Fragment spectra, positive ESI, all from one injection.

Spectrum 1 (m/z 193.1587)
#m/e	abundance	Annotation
193.158	100	C13H21O+ (precursor)
133.101	95	C10H13+
119.086	76	C9H11+
175.148	75	C13H19+
147.117	75	C11H15+
175.016	71
105.070	65	C8H9+
107.086	59	C8H11+
151.111	55	C10H15O+
175.112	55
95.085	43	C7H11+
81.070	40	C6H9+
109.101	38	C8H13+
135.117	32	C10H15+
93.070	30	C7H9+
135.080	30	C9H11O+
133.065	29
137.060	28
121.101	27	C9H13+
109.065	23	C7H9O+
91.054	21	C7H7+
123.081	19
147.081	18
79.054	17	C6H7+
137.096	16	C9H13O+
151.076	15
175.075	15
95.049	13	C6H7O+
157.102	13
165.092	11
83.049	11	C5H7O+
85.029	10
161.096	10
129.020	10
149.133	9	C11H17+
149.096	9	C10H13O+
-> Composition C13H21O+; not identified further. Possibly formed in the source. Confidence 1.00. Retention 9.4 min.

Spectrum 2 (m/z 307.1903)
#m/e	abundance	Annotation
307.189	100	C18H27O4+ (precursor)
289.180	28	C18H25O3+
293.139	21
249.183	18
249.110	16
109.065	15	C7H9O+
123.081	14
219.139	14	C14H19O2+
121.101	13	C9H13+
133.101	13	C10H13+
95.086	13	C7H11+
271.170	12	C18H23O2+
109.102	12	C8H13+
107.086	12	C8H11+
145.102	12	C11H13+
163.112	11	C11H15O+
105.070	11	C8H9+
119.085	11	C9H11+
187.111	11	C13H15O+
261.185	11	C17H25O2+
159.117	10	C12H15+
151.113	10	C10H15O+
243.174	10	C17H23O+
173.133	10	C13H17+
247.131	10
93.070	10	C7H9+
215.108	9
111.080	9	C7H11O+
275.164	9	C17H23O3+
189.127	9	C13H17O+
173.096	9	C12H13O+
229.159	9	C16H21O+
247.169	9	C16H23O2+
125.096	9	C8H13O+
81.070	9	C6H9+
97.065	9	C6H9O+
-> Composition C18H27O4+; not identified further. This ion alone may not settle the call. Confidence 0.96. Retention 9.7 min.

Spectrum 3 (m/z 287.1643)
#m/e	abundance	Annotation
287.163	100	C18H23O3+ (precursor)
229.123	70	C15H17O2+
187.112	26	C13H15O+
149.096	22	C10H13O+
227.143	11	C16H19O+
269.154	11	C18H21O2+
159.117	10	C12H15+
121.101	8	C9H13+
157.101	8	C12H13+
121.065	7	C8H9O+
183.117	6	C14H15+
211.111	6	C15H15O+
201.128	6	C14H17O+
133.101	6	C10H13+
241.161	5
185.132	5	C14H17+
93.070	5	C7H9+
97.065	5	C6H9O+
137.096	5	C9H13O+
109.065	5	C7H9O+
81.070	5	C6H9+
245.153	5	C16H21O2+
199.148	5	C15H19+
107.085	5	C8H11+
172.089	5
179.107	4	C11H15O2+
171.117	4	C13H15+
143.086	4	C11H11+
145.101	4	C11H13+
185.096	4	C13H13O+
203.106	4	C13H15O2+
95.086	4	C7H11+
131.086	4	C10H11+
169.101	4	C13H13+
173.096	4	C12H13O+
159.081	4	C11H11O+
-> Composition C18H23O3+; not identified further. Confidence 1.00. Retention 9.5 min.

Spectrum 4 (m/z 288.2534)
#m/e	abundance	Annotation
88.076	100	C4H10NO+
227.201	58	C14H27O2+
288.253	36	C16H34NO3+ (precursor)
106.086	26	C4H12NO2+
-> Neutral formula C16H33NO3 ([M+H]+); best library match Lauryl diethanolamide, SMILES CCCCCCCCCCCC(=O)N(CCO)CCO. The spectrum does not place double bonds or branches. Belongs to Lipids and lipid-like molecules > Fatty Acyls. Retention 9.2 min.

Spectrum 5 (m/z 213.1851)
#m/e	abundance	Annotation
213.185	100	C13H25O2+ (precursor)
95.086	68	C7H11+
81.070	38	C6H9+
121.101	26
135.117	22	C10H15+
107.086	20	C8H11+
93.070	18	C7H9+
177.164	17	C13H21+
109.101	16	C8H13+
83.086	12	C6H11+
97.101	8	C7H13+
79.055	8	C6H7+
137.132	8	C10H17+
111.081	6	C7H11O+
97.065	6	C6H9O+
99.080	5	C6H11O+
137.096	5
109.065	5	C7H9O+
113.096	4	C7H13O+
149.132	4	C11H17+
153.091	4
85.065	4	C5H9O+
119.086	3
157.101	3
139.075	3
135.080	3
115.076	3
95.049	3
171.117	3
99.044	2
195.136	2
149.096	2
145.043	2
177.091	2
151.148	2
125.096	2
-> Likely formula C13H24O2 ([M+H]+, ion C13H25O2+). Confidence 0.90. Retention 9.6 min.

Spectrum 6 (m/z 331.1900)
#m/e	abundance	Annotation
331.189	100	C20H27O4+ (precursor)
313.180	22	C20H25O3+
271.169	12	C18H23O2+
285.185	12	C19H25O2+
109.065	9	C7H9O+
295.169	8	C20H23O2+
171.117	8	C13H15+
119.086	8	C9H11+
253.160	8
121.101	7	C9H13+
185.132	7	C14H17+
95.086	7	C7H11+
157.101	7	C12H13+
109.101	7	C8H13+
81.070	7	C6H9+
107.086	7	C8H11+
123.081	7
133.101	7	C10H13+
225.128	7	C16H17O+
145.101	6	C11H13+
161.096	6	C11H13O+
255.138	6	C17H19O2+
93.070	6	C7H9+
159.081	6	C11H11O+
299.128	6
143.086	5	C11H11+
97.065	5	C6H9O+
215.107	5	C14H15O2+
199.112	5	C14H15O+
135.080	5	C9H11O+
287.199	5
281.154	5	C19H21O2+
267.174	5	C19H23O+
229.122	5	C15H17O2+
161.060	5	C10H9O2+
299.164	5	C19H23O3+
-> Composition C20H27O4+; not identified further. Confidence 0.97. Retention 9.5 min.

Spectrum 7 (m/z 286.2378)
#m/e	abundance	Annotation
230.212	100	C13H28NO2+
269.211	80	C16H29O3+
195.174	51	C13H23O+
177.164	45	C13H21+
212.201	40	C13H26NO+
95.086	39	C7H11+
109.101	29	C8H13+
81.070	24	C6H9+
210.185	20	C13H24NO+
97.101	20	C7H13+
121.101	19	C9H13+
135.117	17	C10H15+
83.086	17	C6H11+
175.148	16	C13H19+
213.185	14	C13H25O2+
107.086	13	C8H11+
237.148	13
111.080	12	C7H11O+
139.112	11	C9H15O+
93.070	10	C7H9+
125.096	10	C8H13O+
251.164	10
97.065	10	C6H9O+
123.080	9
269.177	9
133.101	8	C10H13+
149.133	8	C11H17+
137.096	7	C9H13O+
223.169	7	C14H23O2+
219.138	7
165.091	7
115.075	6	C6H11O2+
111.117	6	C8H15+
109.065	6	C7H9O+
167.107	6
119.085	6	C9H11+
-> Composition C16H32NO3+; not identified further. Confidence 0.97. Retention 9.3 min.

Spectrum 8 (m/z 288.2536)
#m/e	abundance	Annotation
106.086	100	C4H12NO2+
88.076	48	C4H10NO+
227.201	23	C14H27O2+
288.253	16	C16H34NO3+ (precursor)
270.243	4	C16H32NO2+
95.086	2
-> Lauryl diethanolamide, CCCCCCCCCCCC(=O)N(CCO)CCO or a close isomer (C16H33NO3, [M+H]+). Class: Fatty Acyls. Confidence 0.99. Retention 9.7 min.
Chance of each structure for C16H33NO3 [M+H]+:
  Lauryl diethanolamide, CCCCCCCCCCCC(=O)N(CCO)CCO (0.16)
  something else (0.84)

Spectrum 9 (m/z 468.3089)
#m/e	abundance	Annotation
184.074	100	C5H15NO4P+
104.107	77	C5H14NO+
468.309	21	C22H47NO7P+ (precursor)
86.097	15	C5H12N+
450.301	8
125.000	6	C2H6O4P+
101.060	5	C5H9O2+
97.065	4	C6H9O+
109.101	4	C8H13+
285.244	4
123.080	3
99.044	3
81.070	3
95.086	3
109.065	3
93.070	3
157.102	2
107.086	2
123.117	2
95.049	2
121.102	2
159.117	2
427.208	2
145.101	2
173.097	2
111.081	2
79.055	2
-> lysophosphatidylcholine; LPC 14:0; C22H46NO7P; [M+H]+. Retention 9.7 min.

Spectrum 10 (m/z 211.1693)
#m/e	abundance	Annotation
151.112	100	C10H15O+
95.086	80	C7H11+
109.101	71	C8H13+
111.081	68	C7H11O+
107.086	64	C8H11+
175.148	58	C13H19+
133.101	52	C10H13+
81.070	52	C6H9+
123.081	51
119.086	50
109.065	43	C7H9O+
137.096	41	C9H13O+
193.122	38
147.117	37	C11H15+
153.053	36
115.076	35	C6H11O2+
105.070	33	C8H9+
93.070	32	C7H9+
83.086	31	C6H11+
193.159	30	C13H21O+
123.117	29	C9H15+
175.113	28
97.065	27	C6H9O+
125.096	25	C8H13O+
121.101	24	C9H13+
153.091	23	C9H13O2+
165.091	23
135.081	21
211.170	20	C13H23O2+ (precursor)
135.117	20	C10H15+
151.075	19
97.101	16	C7H13+
179.106	16
149.132	15	C11H17+
91.054	15	C7H7+
151.149	14	C11H19+
-> Likely formula C13H22O2 ([M+H]+, ion C13H23O2+). Confidence 0.96. Retention 9.4 min.

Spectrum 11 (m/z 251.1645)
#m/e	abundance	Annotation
219.138	100	C14H19O2+
193.084	84
173.133	47	C13H17+
191.143	39	C13H19O+
251.164	37	C15H23O3+ (precursor)
145.101	20	C11H13+
123.080	17
191.107	15	C12H15O2+
131.086	15	C10H11+
121.102	14	C9H13+
107.086	14	C8H11+
233.154	14	C15H21O2+
95.086	11	C7H11+
159.117	11	C12H15+
177.091	10	C11H13O2+
109.101	10	C8H13+
81.070	9	C6H9+
119.086	9	C9H11+
147.117	9	C11H15+
149.097	9	C10H13O+
135.080	9	C9H11O+
133.101	9	C10H13+
93.070	8	C7H9+
163.112	8	C11H15O+
233.190	7
173.096	7	C12H13O+
149.023	7
135.117	7	C10H15+
123.117	7	C9H15+
167.107	7	C10H15O2+
95.049	6	C6H7O+
187.148	6	C14H19+
177.128	6	C12H17O+
175.112	6	C12H15O+
219.102	6
163.075	6	C10H11O2+
-> Likely formula C15H22O3 ([M+H]+, ion C15H23O3+). Confidence 0.95. Retention 9.6 min.

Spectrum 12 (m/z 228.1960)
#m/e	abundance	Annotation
95.085	100	C7H11+
109.101	63	C8H13+
175.148	63	C13H19+
81.070	41	C6H9+
83.086	36	C6H11+
97.101	27	C7H13+
193.158	26	C13H21O+
133.101	22	C10H13+
119.085	18	C9H11+
93.070	12	C7H9+
147.117	12	C11H15+
111.080	11	C7H11O+
151.148	11	C11H19+
228.196	10	C13H26NO2+ (precursor)
97.065	9	C6H9O+
123.117	8	C9H15+
137.096	8
107.085	8	C8H11+
211.169	8	C13H23O2+
149.132	7	C11H17+
105.070	7	C8H9+
135.117	6	C10H15+
121.101	6	C9H13+
91.054	6	C7H7+
85.065	6	C5H9O+
123.080	5
79.054	5	C6H7+
111.117	5	C8H15+
151.112	4
99.080	4
129.091	3
125.096	3
115.075	3
210.185	3
-> Composition C13H26NO2+; not identified further. Class: Fatty Acyls. Confidence 1.00. Retention 9.4 min.

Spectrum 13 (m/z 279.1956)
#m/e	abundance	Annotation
247.169	100	C16H23O2+
159.117	50	C12H15+
145.101	49	C11H13+
261.148	47
279.194	40	C17H27O3+ (precursor)
219.138	36	C14H19O2+
173.133	34	C13H17+
119.085	34	C9H11+
107.086	34	C8H11+
247.133	33
123.080	32
121.101	31	C9H13+
191.106	31	C12H15O2+
201.128	31	C14H17O+
205.122	30	C13H17O2+
201.163	28	C15H21+
233.154	28	C15H21O2+
109.065	27	C7H9O+
221.115	25
187.113	23
135.081	23	C9H11O+
163.111	22	C11H15O+
81.070	21	C6H9+
261.185	21	C17H25O2+
149.096	21	C10H13O+
109.101	21	C8H13+
93.070	20	C7H9+
229.122	20
131.085	20	C10H11+
95.085	20	C7H11+
176.071	19
133.101	19	C10H13+
173.096	19
137.096	18	C9H13O+
205.159	18	C14H21O+
97.065	17	C6H9O+
-> Composition C17H27O3+; not identified further. Confidence 1.00. Retention 9.2 min.

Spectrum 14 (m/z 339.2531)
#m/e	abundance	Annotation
303.232	100	C20H31O2+
273.221	78	C19H29O+
285.221	74	C20H29O+
161.133	64	C12H17+
173.133	54	C13H17+
185.132	53	C14H17+
324.151	52
159.117	47	C12H15+
105.070	46	C8H9+
187.148	46
321.242	41	C20H33O3+
119.086	37	C9H11+
145.101	36	C11H13+
95.085	36	C7H11+
131.085	32	C10H11+
197.133	29
93.070	26	C7H9+
107.086	26	C8H11+
173.096	25	C12H13O+
247.170	23
171.117	23	C13H15+
179.143	22	C12H19O+
99.080	22	C6H11O+
121.101	21	C9H13+
81.070	21	C6H9+
203.143	21
183.117	20	C14H15+
191.143	20	C13H19O+
133.101	20	C10H13+
235.169	19	C15H23O2+
291.232	19	C19H31O2+
217.159	18
175.148	17	C13H19+
157.101	17	C12H13+
255.211	16	C19H27+
147.117	16	C11H15+
-> Composition C20H35O4+; not identified further. Confidence 1.00. Retention 9.4 min.

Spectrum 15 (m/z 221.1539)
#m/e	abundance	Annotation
221.154	100	C14H21O2+ (precursor)
161.133	31	C12H17+
133.101	12	C10H13+
151.075	7	C9H11O2+
119.086	7	C9H11+
147.117	4	C11H15+
179.143	4	C12H19O+
175.148	4	C13H19+
123.081	4
121.101	3	C9H13+
105.070	3	C8H9+
163.112	3	C11H15O+
203.143	3	C14H19O+
161.096	3	C11H13O+
95.086	3	C7H11+
185.132	3	C14H17+
165.091	3	C10H13O2+
85.029	3	C4H5O2+
135.117	2	C10H15+
175.112	2	C12H15O+
145.101	2	C11H13+
189.127	2	C13H17O+
107.086	2	C8H11+
109.065	2	C7H9O+
203.107	2
147.081	2	C10H11O+
189.091	2
93.070	2	C7H9+
90.977	2
159.117	2	C12H15+
109.101	2	C8H13+
135.080	1	C9H11O+
157.101	1	C12H13+
81.070	1	C6H9+
137.096	1	C9H13O+
91.054	1	C7H7+
-> Composition C14H21O2+; not identified further. Confidence 1.00. Retention 9.6 min.

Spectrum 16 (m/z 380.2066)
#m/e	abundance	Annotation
362.197	100	C20H28NO5+
287.164	86	C18H23O3+
177.127	72	C12H17O+
380.209	43	C20H30NO6+ (precursor)
205.086	23	C12H13O3+
259.169	22	C17H23O2+
95.049	21	C6H7O+
99.044	20	C5H7O2+
339.156	17
97.065	16	C6H9O+
363.180	15	C20H27O6+
95.086	15	C7H11+
345.171	14
231.138	14	C15H19O2+
121.101	13	C9H13+
203.107	13	C13H15O2+
345.201	13
107.085	13	C8H11+
331.154	11	C19H23O5+
161.096	11	C11H13O+
135.080	11	C9H11O+
123.080	11
113.060	10	C6H9O2+
159.117	10	C12H15+
119.086	10	C9H11+
101.060	10	C5H9O2+
85.065	10	C5H9O+
111.080	9	C7H11O+
305.175	9	C18H25O4+
303.159	9	C18H23O4+
217.123	9	C14H17O2+
317.174	9	C19H25O4+
98.096	9	C6H12N+
105.070	9	C8H9+
102.055	8	C4H8NO2+
93.070	8	C7H9+
-> Composition C20H30NO6+; not identified further. Confidence 1.00. Retention 9.2 min.

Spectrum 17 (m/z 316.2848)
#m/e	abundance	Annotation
95.086	100	C7H11+
81.070	95	C6H9+
245.226	84	C18H29+
83.086	78	C6H11+
263.237	78	C18H31O+
109.101	77	C8H13+
97.101	75	C7H13+
280.264	47	C18H34NO+
123.117	41	C9H15+
133.101	40	C10H13+
147.117	37	C11H15+
111.117	33	C8H15+
161.133	33	C12H17+
121.101	32	C9H13+
119.086	28	C9H11+
298.274	25	C18H36NO2+
93.070	25	C7H9+
107.086	23	C8H11+
155.143	22	C10H19O+
149.133	22	C11H17+
135.117	21	C10H15+
281.248	21	C18H33O2+
175.148	20
137.133	20	C10H17+
141.127	19	C9H17O+
299.258	19	C18H35O3+
163.148	18	C12H19+
105.070	17	C8H9+
151.112	17	C10H15O+
137.096	16	C9H13O+
179.179	16
85.101	15	C6H13+
97.065	15	C6H9O+
165.128	14	C11H17O+
165.164	14	C12H21+
189.164	14
-> Composition C18H38NO3+; not identified further. Confidence 1.00. Retention 9.4 min.

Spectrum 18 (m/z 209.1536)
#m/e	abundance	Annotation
191.143	100	C13H19O+
209.154	83	C13H21O2+ (precursor)
151.112	48	C10H15O+
163.148	40	C12H19+
173.133	32	C13H17+
107.086	29	C8H11+
109.101	24	C8H13+
133.101	22	C10H13+
81.070	22	C6H9+
121.101	19	C9H13+
149.096	17	C10H13O+
95.086	15	C7H11+
131.086	14	C10H11+
93.070	13	C7H9+
84.960	13
135.117	10	C10H15+
105.070	10	C8H9+
109.065	10	C7H9O+
83.086	10	C6H11+
149.133	10	C11H17+
135.081	10	C9H11O+
97.065	8	C6H9O+
125.096	8	C8H13O+
79.055	7	C6H7+
145.102	7	C11H13+
153.091	7	C9H13O2+
123.080	7
167.108	6	C10H15O2+
91.054	6	C7H7+
123.116	5	C9H15+
111.081	5	C7H11O+
147.117	5	C11H15+
153.128	5	C10H17O+
163.112	5	C11H15O+
95.049	5	C6H7O+
117.070	5
-> Composition C13H21O2+; not identified further. Confidence 1.00. Retention 9.4 min.

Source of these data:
Source given for the study: environmental samples
Mass spectrometer: Q Exactive
Material: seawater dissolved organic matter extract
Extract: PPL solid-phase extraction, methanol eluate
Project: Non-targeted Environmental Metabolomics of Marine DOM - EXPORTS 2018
